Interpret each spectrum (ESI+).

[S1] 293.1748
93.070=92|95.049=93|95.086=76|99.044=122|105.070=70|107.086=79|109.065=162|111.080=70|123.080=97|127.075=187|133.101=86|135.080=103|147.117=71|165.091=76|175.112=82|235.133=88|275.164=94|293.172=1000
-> Unassigned. It comes off at 425 s.

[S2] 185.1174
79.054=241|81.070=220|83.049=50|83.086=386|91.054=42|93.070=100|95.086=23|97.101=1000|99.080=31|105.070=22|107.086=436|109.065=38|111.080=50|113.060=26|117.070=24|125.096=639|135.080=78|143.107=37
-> Ion formula C10H17O3+; adduct and structure open. (p = 1.00). It comes off at 426 s.
Assigned peaks: 111.080 C7H11O+ loss of C3H6O2; 107.086 C8H11+ loss of C2H6O3; 97.101 C7H13+ loss of C3H4O3; 93.070 C7H9+ loss of C3H8O3; 91.054 C7H7+ loss of C3H10O3; 83.086 C6H11+ loss of C4H6O3; 83.049 C5H7O+ loss of C5H10O2; 81.070 C6H9+ loss of C4H8O3; 79.054 C6H7+ loss of C4H10O3

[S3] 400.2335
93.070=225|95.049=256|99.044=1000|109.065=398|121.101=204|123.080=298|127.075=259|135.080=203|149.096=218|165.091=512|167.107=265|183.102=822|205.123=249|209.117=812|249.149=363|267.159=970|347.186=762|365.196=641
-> C20H34NO7+; most likely C20H30O7 as [M+NH4]+. No structure assigned. (p = 0.98). It comes off at 416 s.
Assigned peaks: 365.196 C20H29O6+ loss of H2O + NH3; 347.186 C20H27O5+ loss of 2 H2O + NH3; 267.159 C15H23O4+ loss of C5H11NO3; 249.149 C15H21O3+ loss of C5H13NO4; 209.117 C12H17O3+ loss of C8H17NO4; 205.123 C13H17O2+ loss of C7H17NO5; 183.102 C10H15O3+; 167.107 C10H15O2+; 165.091 C10H13O2+; 127.075 C7H11O2+; 109.065 C7H9O+; 99.044 C5H7O2+; 95.049 C6H7O+; 93.070 C7H9+

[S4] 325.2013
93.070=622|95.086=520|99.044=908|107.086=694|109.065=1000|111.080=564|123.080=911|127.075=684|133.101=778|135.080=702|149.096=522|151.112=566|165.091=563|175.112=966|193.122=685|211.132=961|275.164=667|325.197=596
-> No annotation. It comes off at 425 s.

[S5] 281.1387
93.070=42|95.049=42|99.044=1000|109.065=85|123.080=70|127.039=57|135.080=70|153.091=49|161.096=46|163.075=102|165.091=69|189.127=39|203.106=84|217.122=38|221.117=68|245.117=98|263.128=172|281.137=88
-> Ion formula C15H21O5+; adduct and structure open. (p = 1.00). It comes off at 404 s.
Assigned peaks: 281.137 C15H21O5+ precursor; 263.128 C15H19O4+ loss of H2O; 245.117 C15H17O3+ loss of 2 H2O; 221.117 C13H17O3+ loss of C2H4O2; 203.106 C13H15O2+ loss of C2H6O3; 165.091 C10H13O2+ loss of C5H8O3; 163.075 C10H11O2+ loss of C5H10O3; 161.096 C11H13O+ loss of C4H8O4; 153.091 C9H13O2+ loss of C6H8O3; 127.039 C6H7O3+ loss of C9H14O2; 109.065 C7H9O+ loss of C8H12O4; 99.044 C5H7O2+ loss of C10H14O3; 95.049 C6H7O+ loss of C9H14O4; 93.070 C7H9+ loss of C8H12O5

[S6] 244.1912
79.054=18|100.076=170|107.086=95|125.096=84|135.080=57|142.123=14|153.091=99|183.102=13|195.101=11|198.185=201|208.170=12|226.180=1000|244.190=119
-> C13H26NO3+; most likely C13H25NO3 as [M+H]+. No structure assigned. (p = 0.94). It comes off at 417 s.
Structure candidates for C13H25NO3 [M+H]+, most likely first: 5-(dibutylamino)-5-oxopentanoic acid, CCCCN(CCCC)C(=O)CCCC(=O)O: 52%; 5-[bis(2-methylpropyl)amino]-5-oxopentanoic acid, CC(C)CN(CC(C)C)C(=O)CCCC(=O)O: 5%; not listed: 43%
Assigned peaks: 244.190 C13H26NO3+ precursor; 226.180 C13H24NO2+ loss of H2O; 198.185 C12H24NO+ loss of CH2O2; 107.086 C8H11+ loss of C5H15NO3; 100.076 C5H10NO+ loss of C8H16O2

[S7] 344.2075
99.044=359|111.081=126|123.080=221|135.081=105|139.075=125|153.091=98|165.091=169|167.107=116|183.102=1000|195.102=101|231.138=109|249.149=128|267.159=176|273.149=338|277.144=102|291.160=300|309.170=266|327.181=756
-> C17H30NO6+; most likely C17H26O6 as [M+NH4]+. No structure assigned. (p = 0.97). It comes off at 415 s.
Assigned peaks: 327.181 C17H27O6+ loss of NH3; 309.170 C17H25O5+ loss of H2O + NH3; 291.160 C17H23O4+ loss of 2 H2O + NH3; 277.144 C16H21O4+ loss of CH9NO2; 273.149 C17H21O3+ loss of H9NO3; 267.159 C15H23O4+ loss of C2H7NO2; 249.149 C15H21O3+ loss of C2H9NO3; 231.138 C15H19O2+ loss of C2H11NO4; 195.102 C11H15O3+ loss of C6H15NO3; 183.102 C10H15O3+ loss of C7H15NO3; 167.107 C10H15O2+ loss of C7H15NO4; 165.091 C10H13O2+ loss of C7H17NO4; 153.091 C9H13O2+ loss of C8H17NO4; 139.075 C8H11O2+; 111.081 C7H11O+; 99.044 C5H7O2+

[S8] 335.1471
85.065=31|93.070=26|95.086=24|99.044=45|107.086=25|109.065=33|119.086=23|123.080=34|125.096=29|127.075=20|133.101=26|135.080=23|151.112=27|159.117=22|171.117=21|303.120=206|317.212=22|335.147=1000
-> C16H24NaO6+; most likely C16H24O6 as [M+Na]+. No structure assigned. (p = 0.99). It comes off at 404 s.
Assigned peaks: 335.147 C16H24NaO6+ precursor; 303.120 C15H20NaO5+ loss of CH4O; 171.117 C13H15+ loss of C3H9NaO6; 159.117 C12H15+ loss of C4H9NaO6; 151.112 C10H15O+ loss of C6H9NaO5; 127.075 C7H11O2+; 119.086 C9H11+; 109.065 C7H9O+; 107.086 C8H11+; 99.044 C5H7O2+; 95.086 C7H11+; 93.070 C7H9+; 85.065 C5H9O+

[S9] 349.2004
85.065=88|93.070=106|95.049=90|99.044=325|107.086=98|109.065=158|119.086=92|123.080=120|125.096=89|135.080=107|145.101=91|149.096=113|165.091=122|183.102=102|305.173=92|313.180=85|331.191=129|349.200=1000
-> Ion formula C20H29O5+; adduct and structure open. (p = 0.99). It comes off at 409 s.
Assigned peaks: 349.200 C20H29O5+ precursor; 331.191 C20H27O4+ loss of H2O; 313.180 C20H25O3+ loss of 2 H2O; 183.102 C10H15O3+ loss of C10H14O2; 165.091 C10H13O2+ loss of C10H16O3; 119.086 C9H11+; 109.065 C7H9O+; 107.086 C8H11+; 99.044 C5H7O2+; 95.049 C6H7O+; 93.070 C7H9+; 85.065 C5H9O+

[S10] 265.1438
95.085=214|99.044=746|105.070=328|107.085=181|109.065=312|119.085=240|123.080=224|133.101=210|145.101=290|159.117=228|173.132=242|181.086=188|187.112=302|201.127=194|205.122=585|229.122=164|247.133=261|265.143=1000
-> Ion formula C15H21O4+; adduct and structure open. (p = 1.00). It comes off at 426 s.
Structure candidates, most likely first: artemisinin, CC1CCC2C(C)C(=O)OC3OC4(C)CCC1C32OO4 as [M+H-H2O]+: 17%; 3-Deoxy-11,13-dihydroisosecotanapartholide, CC(=O)CCC1C(C)C(=O)OC1C1=C(C)CCC1=O as [M+H]+: 3%; not listed: 80%
Assigned peaks: 265.143 C15H21O4+ precursor; 247.133 C15H19O3+ loss of H2O; 229.122 C15H17O2+ loss of 2 H2O; 205.122 C13H17O2+ loss of C2H4O2; 201.127 C14H17O+ loss of CH2O2 + H2O; 187.112 C13H15O+ loss of C2H6O3; 181.086 C10H13O3+ loss of C5H8O; 173.132 C13H17+ loss of C2H4O4; 159.117 C12H15+ loss of C3H6O4; 119.085 C9H11+ loss of C6H10O4; 109.065 C7H9O+ loss of C8H12O3; 107.085 C8H11+ loss of C7H10O4; 105.070 C8H9+ loss of C7H12O4; 99.044 C5H7O2+ loss of C10H14O2; 95.085 C7H11+ loss of C8H10O4

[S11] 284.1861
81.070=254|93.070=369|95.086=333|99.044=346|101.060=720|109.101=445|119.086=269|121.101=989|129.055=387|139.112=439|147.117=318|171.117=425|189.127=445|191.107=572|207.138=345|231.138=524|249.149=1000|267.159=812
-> C15H26NO4+; most likely C15H22O4 as [M+NH4]+. No structure assigned. (p = 0.98). It comes off at 414 s.
Assigned peaks: 267.159 C15H23O4+ loss of NH3; 249.149 C15H21O3+ loss of H2O + NH3; 231.138 C15H19O2+ loss of 2 H2O + NH3; 207.138 C13H19O2+ loss of C2H7NO2; 191.107 C12H15O2+ loss of C3H11NO2; 189.127 C13H17O+ loss of C2H9NO3; 171.117 C13H15+ loss of C2H11NO4; 147.117 C11H15+ loss of C4H11NO4; 139.112 C9H15O+ loss of C6H11NO3; 129.055 C6H9O3+ loss of C9H17NO; 119.086 C9H11+ loss of C6H15NO4; 109.101 C8H13+ loss of C7H13NO4; 101.060 C5H9O2+ loss of C10H17NO2; 99.044 C5H7O2+ loss of C10H19NO2; 95.086 C7H11+ loss of C8H15NO4; 93.070 C7H9+ loss of C8H17NO4; 81.070 C6H9+

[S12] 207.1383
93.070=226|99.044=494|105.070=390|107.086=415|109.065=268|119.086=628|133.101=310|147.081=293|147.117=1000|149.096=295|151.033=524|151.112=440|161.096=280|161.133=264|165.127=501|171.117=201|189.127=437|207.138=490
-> Ion formula C13H19O2+; adduct and structure open. (p = 1.00). It comes off at 409 s.
Assigned peaks: 207.138 C13H19O2+ precursor; 189.127 C13H17O+ loss of H2O; 171.117 C13H15+ loss of 2 H2O; 165.127 C11H17O+ loss of C2H2O; 161.133 C12H17+ loss of CH2O2; 161.096 C11H13O+ loss of C2H6O; 151.112 C10H15O+ loss of C3H4O; 147.117 C11H15+ loss of C2H4O2; 147.081 C10H11O+ loss of C3H8O; 119.086 C9H11+ loss of C4H8O2; 109.065 C7H9O+ loss of C6H10O; 107.086 C8H11+ loss of C5H8O2; 105.070 C8H9+ loss of C5H10O2; 99.044 C5H7O2+ loss of C8H12; 93.070 C7H9+ loss of C6H10O2

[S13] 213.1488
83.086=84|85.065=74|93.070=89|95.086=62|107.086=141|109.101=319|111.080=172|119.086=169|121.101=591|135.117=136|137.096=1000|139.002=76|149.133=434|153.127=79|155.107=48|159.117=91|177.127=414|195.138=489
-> C12H21O3+; most likely C12H20O3 as [M+H]+. No structure assigned. (p = 0.94). It comes off at 410 s.
Assigned peaks: 195.138 C12H19O2+ loss of H2O; 177.127 C12H17O+ loss of 2 H2O; 159.117 C12H15+ loss of 3 H2O; 155.107 C9H15O2+ loss of C3H6O; 153.127 C10H17O+ loss of C2H4O2; 149.133 C11H17+ loss of CH2O2 + H2O; 137.096 C9H13O+ loss of C3H8O2; 135.117 C10H15+ loss of C2H6O3; 119.086 C9H11+ loss of C3H10O3; 111.080 C7H11O+ loss of C5H10O2; 109.101 C8H13+ loss of C4H8O3; 107.086 C8H11+ loss of C4H10O3; 95.086 C7H11+ loss of C5H10O3; 93.070 C7H9+ loss of C5H12O3; 85.065 C5H9O+ loss of C7H12O2; 83.086 C6H11+ loss of C6H10O3

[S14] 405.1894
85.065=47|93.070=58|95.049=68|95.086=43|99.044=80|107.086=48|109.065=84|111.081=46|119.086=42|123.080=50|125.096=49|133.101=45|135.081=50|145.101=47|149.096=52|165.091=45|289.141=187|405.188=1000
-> C20H30NaO7+; most likely C20H30O7 as [M+Na]+. No structure assigned. Another ion of the same compound would help confirm this. (p = 0.91). It comes off at 416 s.
Assigned peaks: 405.188 C20H30NaO7+ precursor; 289.141 C15H22NaO4+ loss of C5H8O3; 165.091 C10H13O2+; 119.086 C9H11+; 111.081 C7H11O+; 109.065 C7H9O+; 107.086 C8H11+; 99.044 C5H7O2+; 95.086 C7H11+; 95.049 C6H7O+; 93.070 C7H9+; 85.065 C5H9O+

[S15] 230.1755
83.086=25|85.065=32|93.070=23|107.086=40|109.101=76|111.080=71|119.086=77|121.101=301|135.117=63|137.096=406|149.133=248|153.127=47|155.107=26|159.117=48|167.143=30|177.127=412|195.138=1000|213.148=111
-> C12H24NO3+; most likely C12H20O3 as [M+NH4]+. No structure assigned. Class: Lactones. (p = 0.97). It comes off at 407 s.
Assigned peaks: 213.148 C12H21O3+ loss of NH3; 195.138 C12H19O2+ loss of H2O + NH3; 177.127 C12H17O+ loss of 2 H2O + NH3; 159.117 C12H15+ loss of H9NO3; 153.127 C10H17O+ loss of C2H7NO2; 149.133 C11H17+ loss of CH7NO3; 137.096 C9H13O+ loss of C3H11NO2; 135.117 C10H15+ loss of C2H9NO3; 119.086 C9H11+ loss of C3H13NO3; 111.080 C7H11O+ loss of C5H13NO2; 109.101 C8H13+ loss of C4H11NO3

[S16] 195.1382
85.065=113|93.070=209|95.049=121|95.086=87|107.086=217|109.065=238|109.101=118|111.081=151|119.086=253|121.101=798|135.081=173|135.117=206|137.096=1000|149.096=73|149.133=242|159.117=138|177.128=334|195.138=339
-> Ion formula C12H19O2+; adduct and structure open. (p = 1.00) May be an in-source fragment of S13. It comes off at 412 s.
Assigned peaks: 195.138 C12H19O2+ precursor; 177.128 C12H17O+ loss of H2O; 159.117 C12H15+ loss of 2 H2O; 149.133 C11H17+ loss of CH2O2; 137.096 C9H13O+ loss of C3H6O; 135.117 C10H15+ loss of C2H4O2; 119.086 C9H11+ loss of C3H8O2; 111.081 C7H11O+ loss of C5H8O; 109.101 C8H13+ loss of C4H6O2; 109.065 C7H9O+ loss of C5H10O; 107.086 C8H11+ loss of C4H8O2; 95.086 C7H11+ loss of C5H8O2; 95.049 C6H7O+ loss of C6H12O; 93.070 C7H9+ loss of C5H10O2; 85.065 C5H9O+ loss of C7H10O

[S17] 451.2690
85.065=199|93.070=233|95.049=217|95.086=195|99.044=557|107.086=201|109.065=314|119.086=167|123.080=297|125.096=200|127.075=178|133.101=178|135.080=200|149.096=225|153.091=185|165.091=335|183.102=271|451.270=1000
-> Ion C25H39O7+; neutral C25H38O7, RDBE 7; structure open. It comes off at 430 s.
Assigned peaks: 451.270 C25H39O7+ precursor; 183.102 C10H15O3+; 165.091 C10H13O2+; 153.091 C9H13O2+; 127.075 C7H11O2+; 119.086 C9H11+; 109.065 C7H9O+; 107.086 C8H11+; 99.044 C5H7O2+; 95.086 C7H11+; 95.049 C6H7O+; 93.070 C7H9+; 85.065 C5H9O+

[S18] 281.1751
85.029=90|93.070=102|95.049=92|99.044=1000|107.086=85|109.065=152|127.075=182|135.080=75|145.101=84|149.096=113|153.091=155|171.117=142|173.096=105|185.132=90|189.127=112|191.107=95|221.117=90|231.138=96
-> C16H25O4+; most likely C16H24O4 as [M+H]+. No structure assigned. (p = 0.82). It comes off at 399 s.
Assigned peaks: 231.138 C15H19O2+ loss of CH6O2; 221.117 C13H17O3+ loss of C3H8O; 191.107 C12H15O2+ loss of C4H10O2; 189.127 C13H17O+ loss of C3H8O3; 185.132 C14H17+ loss of C2H8O4; 171.117 C13H15+ loss of C3H10O4; 153.091 C9H13O2+ loss of C7H12O2; 127.075 C7H11O2+ loss of C9H14O2; 109.065 C7H9O+ loss of C9H16O3; 107.086 C8H11+ loss of C8H14O4; 99.044 C5H7O2+ loss of C11H18O2; 95.049 C6H7O+ loss of C10H18O3; 93.070 C7H9+ loss of C9H16O4; 85.029 C4H5O2+ loss of C12H20O2

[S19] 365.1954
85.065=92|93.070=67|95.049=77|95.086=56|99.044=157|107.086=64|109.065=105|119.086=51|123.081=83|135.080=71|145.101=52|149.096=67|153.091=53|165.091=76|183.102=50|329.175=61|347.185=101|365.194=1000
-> Ion formula C20H29O6+; adduct and structure open. (p = 1.00). It comes off at 416 s.
Assigned peaks: 365.194 C20H29O6+ precursor; 347.185 C20H27O5+ loss of H2O; 329.175 C20H25O4+ loss of 2 H2O; 183.102 C10H15O3+ loss of C10H14O3; 165.091 C10H13O2+; 153.091 C9H13O2+; 119.086 C9H11+; 109.065 C7H9O+; 107.086 C8H11+; 99.044 C5H7O2+; 95.086 C7H11+; 95.049 C6H7O+; 93.070 C7H9+; 85.065 C5H9O+

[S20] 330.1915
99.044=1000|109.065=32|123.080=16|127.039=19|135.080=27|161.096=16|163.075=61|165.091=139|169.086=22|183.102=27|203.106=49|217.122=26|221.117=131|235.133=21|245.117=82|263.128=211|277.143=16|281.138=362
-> C16H28NO6+; most likely C16H24O6 as [M+NH4]+. No structure assigned. (p = 0.99). It comes off at 404 s.
Assigned peaks: 281.138 C15H21O5+ loss of CH7NO; 263.128 C15H19O4+ loss of CH9NO2; 245.117 C15H17O3+ loss of CH11NO3; 221.117 C13H17O3+ loss of C3H11NO3; 203.106 C13H15O2+ loss of C3H13NO4; 165.091 C10H13O2+ loss of C6H15NO4; 163.075 C10H11O2+ loss of C6H17NO4; 99.044 C5H7O2+

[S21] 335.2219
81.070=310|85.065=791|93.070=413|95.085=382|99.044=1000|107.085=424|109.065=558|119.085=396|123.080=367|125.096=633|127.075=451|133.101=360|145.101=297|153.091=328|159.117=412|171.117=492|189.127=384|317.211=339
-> Ion formula C20H31O4+; adduct and structure open. (p = 1.00). It comes off at 429 s.
Assigned peaks: 317.211 C20H29O3+ loss of H2O; 189.127 C13H17O+ loss of C7H14O3; 171.117 C13H15+ loss of C7H16O4; 159.117 C12H15+ loss of C8H16O4; 153.091 C9H13O2+ loss of C11H18O2; 127.075 C7H11O2+; 119.085 C9H11+; 109.065 C7H9O+; 107.085 C8H11+; 99.044 C5H7O2+; 95.085 C7H11+; 93.070 C7H9+; 85.065 C5H9O+; 81.070 C6H9+

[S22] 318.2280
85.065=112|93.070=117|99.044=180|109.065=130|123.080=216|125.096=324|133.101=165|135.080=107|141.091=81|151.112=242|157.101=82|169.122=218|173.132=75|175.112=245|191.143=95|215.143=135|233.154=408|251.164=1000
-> C16H32NO5+; most likely C16H28O5 as [M+NH4]+. No structure assigned. (p = 0.91). It comes off at 407 s.
Assigned peaks: 251.164 C15H23O3+ loss of CH9NO2; 233.154 C15H21O2+ loss of CH11NO3; 215.143 C15H19O+ loss of CH13NO4; 191.143 C13H19O+ loss of C3H13NO4; 173.132 C13H17+ loss of C3H15NO5; 169.122 C10H17O2+ loss of C6H15NO3; 157.101 C12H13+ loss of C4H19NO5; 151.112 C10H15O+ loss of C6H17NO4; 141.091 C8H13O2+ loss of C8H19NO3; 109.065 C7H9O+; 99.044 C5H7O2+; 93.070 C7H9+; 85.065 C5H9O+

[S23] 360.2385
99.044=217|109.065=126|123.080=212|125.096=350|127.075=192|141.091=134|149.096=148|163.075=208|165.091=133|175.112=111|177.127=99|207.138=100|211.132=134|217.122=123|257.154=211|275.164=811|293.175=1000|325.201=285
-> C18H34NO6+; most likely C18H30O6 as [M+NH4]+. No structure assigned. (p = 0.99). It comes off at 422 s.
Assigned peaks: 325.201 C18H29O5+ loss of H2O + NH3; 293.175 C17H25O4+ loss of CH9NO2; 275.164 C17H23O3+ loss of CH11NO3; 257.154 C17H21O2+ loss of CH13NO4; 211.132 C12H19O3+ loss of C6H15NO3; 177.127 C12H17O+ loss of C6H17NO5; 175.112 C12H15O+ loss of C6H19NO5; 165.091 C10H13O2+ loss of C8H21NO4; 163.075 C10H11O2+ loss of C8H23NO4; 141.091 C8H13O2+; 127.075 C7H11O2+; 109.065 C7H9O+; 99.044 C5H7O2+

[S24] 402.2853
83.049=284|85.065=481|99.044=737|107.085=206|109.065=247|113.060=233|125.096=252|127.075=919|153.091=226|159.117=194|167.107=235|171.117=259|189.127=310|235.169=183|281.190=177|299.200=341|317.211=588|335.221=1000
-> C21H40NO6+; most likely C21H36O6 as [M+NH4]+. No structure assigned. (p = 0.95). It comes off at 423 s.
Assigned peaks: 335.221 C20H31O4+ loss of CH9NO2; 317.211 C20H29O3+ loss of CH11NO3; 299.200 C20H27O2+ loss of CH13NO4; 189.127 C13H17O+; 171.117 C13H15+; 167.107 C10H15O2+; 159.117 C12H15+; 153.091 C9H13O2+; 127.075 C7H11O2+; 113.060 C6H9O2+; 109.065 C7H9O+; 107.085 C8H11+; 99.044 C5H7O2+; 85.065 C5H9O+; 83.049 C5H7O+

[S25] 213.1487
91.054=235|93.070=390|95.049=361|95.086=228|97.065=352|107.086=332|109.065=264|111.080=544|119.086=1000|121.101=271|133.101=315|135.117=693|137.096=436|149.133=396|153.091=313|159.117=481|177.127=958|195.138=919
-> C12H21O3+; most likely C12H20O3 as [M+H]+. No structure assigned. (p = 0.88). It comes off at 431 s.
Assigned peaks: 195.138 C12H19O2+ loss of H2O; 177.127 C12H17O+ loss of 2 H2O; 159.117 C12H15+ loss of 3 H2O; 153.091 C9H13O2+ loss of C3H8O; 149.133 C11H17+ loss of CH2O2 + H2O; 137.096 C9H13O+ loss of C3H8O2; 135.117 C10H15+ loss of C2H6O3; 119.086 C9H11+ loss of C3H10O3; 111.080 C7H11O+ loss of C5H10O2; 109.065 C7H9O+ loss of C5H12O2; 107.086 C8H11+ loss of C4H10O3; 97.065 C6H9O+ loss of C6H12O2; 95.086 C7H11+ loss of C5H10O3; 95.049 C6H7O+ loss of C6H14O2; 93.070 C7H9+ loss of C5H12O3; 91.054 C7H7+ loss of C5H14O3

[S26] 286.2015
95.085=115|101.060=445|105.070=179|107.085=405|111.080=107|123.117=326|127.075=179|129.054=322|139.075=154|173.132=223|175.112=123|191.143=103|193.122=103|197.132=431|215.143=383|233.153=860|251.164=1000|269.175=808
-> C15H28NO4+; most likely C15H24O4 as [M+NH4]+. No structure assigned. (p = 0.98). It comes off at 427 s.
Assigned peaks: 269.175 C15H25O4+ loss of NH3; 251.164 C15H23O3+ loss of H2O + NH3; 233.153 C15H21O2+ loss of 2 H2O + NH3; 215.143 C15H19O+ loss of H9NO3; 197.132 C15H17+ loss of H11NO4; 193.122 C12H17O2+ loss of C3H11NO2; 191.143 C13H19O+ loss of C2H9NO3; 175.112 C12H15O+ loss of C3H13NO3; 173.132 C13H17+ loss of C2H11NO4; 139.075 C8H11O2+ loss of C7H17NO2; 129.054 C6H9O3+ loss of C9H19NO; 127.075 C7H11O2+ loss of C8H17NO2; 123.117 C9H15+ loss of C6H13NO4; 111.080 C7H11O+ loss of C8H17NO3; 107.085 C8H11+ loss of C7H17NO4; 105.070 C8H9+ loss of C7H19NO4; 101.060 C5H9O2+ loss of C10H19NO2; 95.085 C7H11+ loss of C8H17NO4

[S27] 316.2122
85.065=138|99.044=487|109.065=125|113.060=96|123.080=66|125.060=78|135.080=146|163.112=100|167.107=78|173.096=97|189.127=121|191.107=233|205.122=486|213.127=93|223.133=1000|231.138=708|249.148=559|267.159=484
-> C16H30NO5+; most likely C16H26O5 as [M+NH4]+. No structure assigned. (p = 0.98). It comes off at 421 s.
Assigned peaks: 267.159 C15H23O4+ loss of CH7NO; 249.148 C15H21O3+ loss of CH9NO2; 231.138 C15H19O2+ loss of CH11NO3; 223.133 C13H19O3+ loss of C3H11NO2; 213.127 C15H17O+ loss of CH13NO4; 205.122 C13H17O2+ loss of C3H13NO3; 189.127 C13H17O+ loss of C3H13NO4; 173.096 C12H13O+ loss of C4H17NO4; 167.107 C10H15O2+ loss of C6H15NO3; 163.112 C11H15O+ loss of C5H15NO4; 125.060 C7H9O2+ loss of C9H21NO3; 113.060 C6H9O2+; 109.065 C7H9O+; 99.044 C5H7O2+; 85.065 C5H9O+

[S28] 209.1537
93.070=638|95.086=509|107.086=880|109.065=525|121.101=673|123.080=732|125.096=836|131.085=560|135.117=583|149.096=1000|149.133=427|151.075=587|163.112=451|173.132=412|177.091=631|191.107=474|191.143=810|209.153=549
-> Ion formula C13H21O2+; adduct and structure open. (p = 1.00). It comes off at 429 s.
Assigned peaks: 209.153 C13H21O2+ precursor; 191.143 C13H19O+ loss of H2O; 173.132 C13H17+ loss of 2 H2O; 163.112 C11H15O+ loss of C2H6O; 151.075 C9H11O2+ loss of C4H10; 149.133 C11H17+ loss of C2H4O2; 135.117 C10H15+ loss of C3H6O2; 131.085 C10H11+ loss of C3H10O2; 109.065 C7H9O+ loss of C6H12O; 107.086 C8H11+ loss of C5H10O2; 95.086 C7H11+ loss of C6H10O2; 93.070 C7H9+ loss of C6H12O2

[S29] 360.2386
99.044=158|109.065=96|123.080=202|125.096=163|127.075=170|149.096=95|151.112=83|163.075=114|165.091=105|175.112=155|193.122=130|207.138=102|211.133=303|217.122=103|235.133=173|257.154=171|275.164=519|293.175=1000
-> C18H34NO6+; most likely C18H30O6 as [M+NH4]+. No structure assigned. (p = 0.99). It comes off at 398 s.
Assigned peaks: 293.175 C17H25O4+ loss of CH9NO2; 275.164 C17H23O3+ loss of CH11NO3; 257.154 C17H21O2+ loss of CH13NO4; 211.133 C12H19O3+ loss of C6H15NO3; 193.122 C12H17O2+ loss of C6H17NO4; 175.112 C12H15O+ loss of C6H19NO5; 165.091 C10H13O2+ loss of C8H21NO4; 163.075 C10H11O2+ loss of C8H23NO4; 151.112 C10H15O+; 127.075 C7H11O2+; 109.065 C7H9O+; 99.044 C5H7O2+

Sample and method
Source given for the study: environmental samples
Mass spectrometer: Q Exactive
Study design: Non-targeted metabolomics of dissolved organic matter extracted from seawater of a Patagonian fjord. Samples were taken at several stations and depths.
Preparation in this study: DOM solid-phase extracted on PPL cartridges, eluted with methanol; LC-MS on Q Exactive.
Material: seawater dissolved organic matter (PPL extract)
Extract: PPL solid-phase extraction, methanol
Setting: water depth 900 m
Project: DOM - Patagonia Fjord
